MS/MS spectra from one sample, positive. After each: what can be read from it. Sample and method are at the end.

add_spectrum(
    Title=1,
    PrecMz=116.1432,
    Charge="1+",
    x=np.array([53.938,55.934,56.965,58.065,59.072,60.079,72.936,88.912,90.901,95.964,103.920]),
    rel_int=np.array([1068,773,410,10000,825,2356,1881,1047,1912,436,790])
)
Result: Composition C7H18N+; not identified further. Eluted at 0.4 min.
Chance of each structure for C7H18N [M]+: butyl(trimethyl)azanium, CCCC[N+](C)(C)C, p=46%; trimethyl(2-methylpropyl)azanium, CC(C)C[N+](C)(C)C, p=4%; not listed, p=50%

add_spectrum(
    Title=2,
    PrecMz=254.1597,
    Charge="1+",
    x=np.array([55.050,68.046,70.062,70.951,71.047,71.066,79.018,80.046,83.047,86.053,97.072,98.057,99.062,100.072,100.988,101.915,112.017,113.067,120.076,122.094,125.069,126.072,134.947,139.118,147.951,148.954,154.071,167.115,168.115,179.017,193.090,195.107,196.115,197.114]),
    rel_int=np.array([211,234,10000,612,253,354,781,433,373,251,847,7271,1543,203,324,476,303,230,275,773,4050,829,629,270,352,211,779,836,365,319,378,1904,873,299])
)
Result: Not annotated. Eluted at 0.4 min.

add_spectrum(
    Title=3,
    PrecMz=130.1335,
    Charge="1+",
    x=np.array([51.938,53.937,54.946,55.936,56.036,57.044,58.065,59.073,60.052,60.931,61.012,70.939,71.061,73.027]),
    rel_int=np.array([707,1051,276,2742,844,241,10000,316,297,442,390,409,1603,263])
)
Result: Composition C6H16N3+; not identified further. Eluted at 0.5 min.

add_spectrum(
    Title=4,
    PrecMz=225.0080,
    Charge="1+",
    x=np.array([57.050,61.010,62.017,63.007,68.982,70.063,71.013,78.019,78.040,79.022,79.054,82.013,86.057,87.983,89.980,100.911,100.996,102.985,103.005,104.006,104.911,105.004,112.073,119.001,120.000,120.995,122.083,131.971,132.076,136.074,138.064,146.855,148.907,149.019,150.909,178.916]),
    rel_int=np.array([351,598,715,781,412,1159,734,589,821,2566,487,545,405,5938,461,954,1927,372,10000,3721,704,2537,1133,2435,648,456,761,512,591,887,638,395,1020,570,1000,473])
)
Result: No annotation. Eluted at 0.5 min.

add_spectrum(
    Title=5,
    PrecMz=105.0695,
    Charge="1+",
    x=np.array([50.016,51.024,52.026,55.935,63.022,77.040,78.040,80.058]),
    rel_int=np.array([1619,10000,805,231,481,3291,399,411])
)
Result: Composition C8H9+; not identified further. Eluted at 0.6 min.

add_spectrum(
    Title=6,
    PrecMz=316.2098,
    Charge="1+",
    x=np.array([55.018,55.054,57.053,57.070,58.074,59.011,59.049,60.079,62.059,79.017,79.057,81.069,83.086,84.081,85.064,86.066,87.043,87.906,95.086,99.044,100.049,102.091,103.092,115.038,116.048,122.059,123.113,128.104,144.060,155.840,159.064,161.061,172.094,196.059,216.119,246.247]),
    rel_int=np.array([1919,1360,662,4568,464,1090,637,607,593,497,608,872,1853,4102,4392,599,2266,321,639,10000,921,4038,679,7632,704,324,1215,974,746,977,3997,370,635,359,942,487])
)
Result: Fragment formulas: 115.038 C5H7O3+, 99.044 C5H7O2+. Ion C16H30NO5+, likely [M+H]+ of C16H29NO5; structure open. Eluted at 0.8 min.
Chance of each structure for C16H29NO5 [M+H]+: COC(=O)CCC(=O)OCCN1C(C)(C)CC(O)CC1(C)C, p=49%; C=C(CC(=O)OC)OOCCN1C(C)(C)CC(O)CC1(C)C, p=15%; COC(=O)CCC(=O)OCCN1C(C)(C)CCC(O)C1(C)C, p=6%; not listed, p=30%

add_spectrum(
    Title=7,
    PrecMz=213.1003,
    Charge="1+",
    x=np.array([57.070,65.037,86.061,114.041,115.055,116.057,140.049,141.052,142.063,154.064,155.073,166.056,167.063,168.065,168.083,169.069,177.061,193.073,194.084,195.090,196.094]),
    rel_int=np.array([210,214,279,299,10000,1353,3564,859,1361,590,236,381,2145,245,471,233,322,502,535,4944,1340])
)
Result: Peaks explained: 195.090 C13H11N2+, 115.055 C9H7+. Ion C13H13N2O+, likely [M+H]+ of C13H12N2O; structure open. Eluted at 1.1 min.
Chance of each structure for C13H12N2O [M+H]+: Cordysinin C, CC(O)c1nccc2c1[nH]c1ccccc12, p=49%; 2-(9H-beta-Carbolin-1-yl)ethanol, OCCc1nccc2c1[nH]c1ccccc12, p=7%; 2-(1H-perimidin-2-yl)ethanol, OCCC1=Nc2cccc3cccc(c23)N1, p=6%; 1-(1H-perimidin-2-yl)ethanol, CC(O)C1=Nc2cccc3cccc(c23)N1, p=5%; not listed, p=33%

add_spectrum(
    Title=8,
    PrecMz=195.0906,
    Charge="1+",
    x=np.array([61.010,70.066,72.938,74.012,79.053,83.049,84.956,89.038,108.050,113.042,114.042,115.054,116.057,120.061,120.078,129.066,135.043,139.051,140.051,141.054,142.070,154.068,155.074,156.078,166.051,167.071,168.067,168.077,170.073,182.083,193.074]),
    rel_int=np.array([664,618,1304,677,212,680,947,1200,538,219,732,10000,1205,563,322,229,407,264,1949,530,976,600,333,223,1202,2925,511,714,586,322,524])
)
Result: Composition C13H11N2+; not identified further. This ion alone may not settle the call. Eluted at 1.2 min.

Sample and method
Source given for the study: Marine sponges, algae and tunicates
Study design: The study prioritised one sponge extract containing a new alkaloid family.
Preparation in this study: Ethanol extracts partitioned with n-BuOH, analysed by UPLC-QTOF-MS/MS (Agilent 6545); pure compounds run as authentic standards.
Sample metadata: extract: n-BuOH partition of EtOH extract; method: UPLC-QTOF MS/MS, Agilent 6545; material: marine sponge n-BuOH extract
Study: Marine Specimens Lab
